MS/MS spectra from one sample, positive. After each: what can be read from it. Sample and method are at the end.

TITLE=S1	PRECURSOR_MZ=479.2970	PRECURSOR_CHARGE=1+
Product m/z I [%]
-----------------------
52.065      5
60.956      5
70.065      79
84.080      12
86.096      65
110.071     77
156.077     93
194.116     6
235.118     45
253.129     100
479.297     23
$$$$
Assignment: Ion formula C23H39N6O5+; adduct and structure open. (p = 0.99). RT = 3.4 min.
Peak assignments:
  m/z 479.297 precursor
  m/z 253.129 C11H17N4O3+
  m/z 235.118 C11H15N4O2+
  m/z 156.077 C6H10N3O2+
  m/z 110.071 C5H8N3+
  m/z 86.096 C5H12N+
  m/z 84.080 C5H10N+
  m/z 70.065 C4H8N+

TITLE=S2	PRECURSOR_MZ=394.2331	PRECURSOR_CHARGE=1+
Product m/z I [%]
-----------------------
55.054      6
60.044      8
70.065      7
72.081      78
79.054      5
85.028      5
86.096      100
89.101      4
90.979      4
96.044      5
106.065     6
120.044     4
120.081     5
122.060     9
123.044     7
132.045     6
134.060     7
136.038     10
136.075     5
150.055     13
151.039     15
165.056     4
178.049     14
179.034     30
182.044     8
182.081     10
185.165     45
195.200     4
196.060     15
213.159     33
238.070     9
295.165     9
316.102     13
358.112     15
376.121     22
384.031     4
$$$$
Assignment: Ion C20H32N3O5+, likely [M+H]+ of C20H31N3O5; structure open. Class: Polypeptides. (p = 0.98). RT = 3.7 min.
Structure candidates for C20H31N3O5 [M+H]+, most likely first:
  Val-Leu-Tyr, CC(C)CC(NC(=O)C(N)C(C)C)C(=O)NC(Cc1ccc(O)cc1)C(=O)O, p=0.26
  none of these, p=0.74
Peak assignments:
  m/z 295.165 C15H23N2O4+ (loss of C5H9NO)
  m/z 238.070 C11H12NO5+
  m/z 213.159 C11H21N2O2+
  m/z 196.060 C9H10NO4+
  m/z 185.165 C10H21N2O+
  m/z 182.081 C9H12NO3+
  m/z 182.044 C8H8NO4+
  m/z 179.034 C9H7O4+
  m/z 178.049 C9H8NO3+
  m/z 151.039 C8H7O3+
  m/z 150.055 C8H8NO2+
  m/z 136.075 C8H10NO+
  m/z 136.038 C7H6NO2+
  m/z 134.060 C8H8NO+
  m/z 132.045 C8H6NO+
  m/z 123.044 C7H7O2+
  m/z 122.060 C7H8NO+
  m/z 120.081 C8H10N+
  m/z 120.044 C7H6NO+
  m/z 106.065 C7H8N+
  m/z 96.044 C5H6NO+
  m/z 86.096 C5H12N+
  m/z 85.028 C4H5O2+
  m/z 79.054 C6H7+
  m/z 72.081 C4H10N+
  m/z 70.065 C4H8N+
  m/z 60.044 C2H6NO+
  m/z 55.054 C4H7+

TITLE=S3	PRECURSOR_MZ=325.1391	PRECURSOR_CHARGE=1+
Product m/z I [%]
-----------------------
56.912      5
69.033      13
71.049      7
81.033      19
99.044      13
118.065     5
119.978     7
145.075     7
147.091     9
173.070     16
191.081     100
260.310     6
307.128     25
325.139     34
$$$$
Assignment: Ion formula C15H21N2O6+; adduct and structure open. (p = 1.00). RT = 3.8 min.
Peak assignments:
  m/z 325.139 precursor
  m/z 307.128 C15H19N2O5+ (loss of H2O)
  m/z 191.081 C10H11N2O2+
  m/z 173.070 C10H9N2O+
  m/z 147.091 C9H11N2+
  m/z 145.075 C9H9N2+
  m/z 118.065 C8H8N+
  m/z 99.044 C5H7O2+
  m/z 81.033 C5H5O+
  m/z 71.049 C4H7O+
  m/z 69.033 C4H5O+

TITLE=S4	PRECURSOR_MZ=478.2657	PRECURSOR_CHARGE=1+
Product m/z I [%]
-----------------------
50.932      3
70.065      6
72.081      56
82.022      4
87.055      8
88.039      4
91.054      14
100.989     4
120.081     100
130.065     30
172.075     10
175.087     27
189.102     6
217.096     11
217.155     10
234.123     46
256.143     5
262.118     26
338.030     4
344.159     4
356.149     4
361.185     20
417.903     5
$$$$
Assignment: Ion C23H36N5O6+, likely [M+H]+ of C23H35N5O6; structure open. Class: Polypeptides. (p = 0.95). RT = 4.2 min.
Structure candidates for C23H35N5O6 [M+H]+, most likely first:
  CC(C)C(NC(=O)C(NC(=O)C(Cc1ccccc1)NC(=O)C(N)CC(N)=O)C(C)C)C(=O)O (in silico), p=0.22
  none of these, p=0.78
Peak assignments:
  m/z 356.149 C20H22NO5+
  m/z 344.159 C18H22N3O4+
  m/z 262.118 C13H16N3O3+
  m/z 256.143 C15H18N3O+
  m/z 234.123 C12H16N3O2+
  m/z 217.155 C10H21N2O3+
  m/z 217.096 C12H13N2O2+
  m/z 189.102 C11H13N2O+
  m/z 175.087 C10H11N2O+
  m/z 172.075 C11H10NO+
  m/z 130.065 C9H8N+
  m/z 120.081 C8H10N+
  m/z 91.054 C7H7+
  m/z 87.055 C3H7N2O+
  m/z 72.081 C4H10N+
  m/z 70.065 C4H8N+

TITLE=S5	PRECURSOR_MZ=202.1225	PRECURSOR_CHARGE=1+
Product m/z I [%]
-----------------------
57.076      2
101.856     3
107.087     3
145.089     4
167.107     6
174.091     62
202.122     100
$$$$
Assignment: Ion formula C13H16NO+; adduct and structure open. (p = 0.99). RT = 4.2 min.
Structure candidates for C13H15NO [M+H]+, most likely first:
  6-ethoxy-2,4-dimethylquinoline, CCOc1ccc2nc(C)cc(C)c2c1, p=0.21
  none of these, p=0.79
Peak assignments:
  m/z 202.122 precursor
  m/z 174.091 C11H12NO+ (loss of C2H4)

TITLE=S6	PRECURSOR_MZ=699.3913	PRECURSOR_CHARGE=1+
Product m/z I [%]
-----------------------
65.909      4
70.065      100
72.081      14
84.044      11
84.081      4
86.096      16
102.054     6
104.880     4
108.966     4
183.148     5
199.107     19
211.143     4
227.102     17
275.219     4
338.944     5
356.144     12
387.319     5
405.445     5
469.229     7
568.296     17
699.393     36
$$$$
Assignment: Ion C32H55N6O11+, likely [M+H]+ of C32H54N6O11; structure open. (p = 0.95). RT = 4.2 min.
Peak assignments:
  m/z 699.393 precursor
  m/z 568.296 C26H42N5O9+
  m/z 469.229 C21H33N4O8+
  m/z 275.219 C11H27N6O2+
  m/z 227.102 C10H15N2O4+
  m/z 199.107 C9H15N2O3+
  m/z 183.148 C10H19N2O+
  m/z 102.054 C4H8NO2+
  m/z 86.096 C5H12N+
  m/z 84.081 C5H10N+
  m/z 84.044 C4H6NO+
  m/z 72.081 C4H10N+
  m/z 70.065 C4H8N+

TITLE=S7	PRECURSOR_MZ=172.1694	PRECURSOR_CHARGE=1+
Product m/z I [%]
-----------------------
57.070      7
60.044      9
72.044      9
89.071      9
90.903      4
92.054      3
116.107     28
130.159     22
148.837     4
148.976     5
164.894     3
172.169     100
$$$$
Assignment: Ion C10H22NO+, likely [M+H]+ of C10H21NO; structure open. Class: Carboxylic acids and derivatives. (p = 0.98). RT = 6.0 min.
Structure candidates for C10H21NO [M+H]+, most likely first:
  N,N-Dibutylacetamide, CCCCN(CCCC)C(C)=O, p=0.50
  none of these, p=0.50
Peak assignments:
  m/z 172.169 precursor
  m/z 130.159 C8H20N+ (loss of C2H2O)
  m/z 116.107 C6H14NO+ (loss of C4H8)
  m/z 72.044 C3H6NO+
  m/z 60.044 C2H6NO+
  m/z 57.070 C4H9+

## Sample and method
Organism: Mus musculus
Mass spectrometer: Q Exactive
Study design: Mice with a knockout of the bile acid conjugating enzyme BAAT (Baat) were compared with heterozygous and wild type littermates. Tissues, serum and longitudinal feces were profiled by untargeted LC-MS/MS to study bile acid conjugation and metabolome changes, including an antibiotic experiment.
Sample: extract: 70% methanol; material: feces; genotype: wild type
Project: BAAT knockout mouse metabolome
Keywords: Mouse, bile acid, BAAT
